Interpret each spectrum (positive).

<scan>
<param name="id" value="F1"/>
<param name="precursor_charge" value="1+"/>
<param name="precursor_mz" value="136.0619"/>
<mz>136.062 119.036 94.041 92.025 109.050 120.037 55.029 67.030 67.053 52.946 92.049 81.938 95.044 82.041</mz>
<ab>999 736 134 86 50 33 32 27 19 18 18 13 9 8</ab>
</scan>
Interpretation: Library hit: Adenine; C5H5N5; [M+H]+; Nc1ncnc2[nH]cnc12. Compound class: Organoheterocyclic compounds / Imidazopyrimidines. Eluted at 27 s.

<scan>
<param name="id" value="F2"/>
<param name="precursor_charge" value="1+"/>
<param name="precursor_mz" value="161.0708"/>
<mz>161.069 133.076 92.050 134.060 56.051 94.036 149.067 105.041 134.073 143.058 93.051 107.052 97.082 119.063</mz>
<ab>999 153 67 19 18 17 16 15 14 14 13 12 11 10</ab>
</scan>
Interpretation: Main product ions: 134.060 C8H8NO+, 133.076 C8H9N2+, 92.050 C6H6N+. C9H9N2O+; most likely C9H8N2O as [M+H]+. No structure assigned. Eluted at 50 s.
Candidates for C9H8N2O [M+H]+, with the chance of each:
5-methyl-1H-1,6-naphthyridin-2-one, Cc1nccc2[nH]c(=O)ccc12 0.36
3-methyl-1H-quinoxalin-2-one, Cc1nc2ccccc2[nH]c1=O 0.18
8-methyl-1H-1,7-naphthyridin-4-one, Cc1nccc2c(=O)cc[nH]c12 0.03
none of these 0.43

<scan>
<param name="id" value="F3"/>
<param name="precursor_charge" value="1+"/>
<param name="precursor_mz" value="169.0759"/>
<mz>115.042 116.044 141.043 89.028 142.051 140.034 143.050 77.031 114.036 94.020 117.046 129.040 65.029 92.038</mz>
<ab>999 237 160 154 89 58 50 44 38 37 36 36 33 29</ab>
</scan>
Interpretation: C11H9N2+; most likely C11H8N2 as [M+H]+. No structure assigned. Eluted at 64 s.
Candidates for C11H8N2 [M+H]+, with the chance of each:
Norharman, c1ccc2c(c1)[nH]c1cnccc12 0.37
5-Carboline, c1ccc2c(c1)[nH]c1ccncc12 0.05
Carboline, c1ccc2c(c1)[nH]c1ncccc12 0.04
N#CC1C2=CC=NC2=CC2=CCC21 0.03
none of these 0.51

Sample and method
Organism or sample type: Antarctic bacteria
Instrument: Agilent QTOF
Study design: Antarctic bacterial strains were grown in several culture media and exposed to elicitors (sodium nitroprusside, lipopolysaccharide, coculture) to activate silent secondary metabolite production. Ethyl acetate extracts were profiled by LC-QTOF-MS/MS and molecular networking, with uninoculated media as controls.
Sample metadata: treatment: untreated control; medium: ISP4
Title: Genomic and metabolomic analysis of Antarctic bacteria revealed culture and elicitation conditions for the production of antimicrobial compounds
Keywords: Metabolome, Antarctic, Bacteria
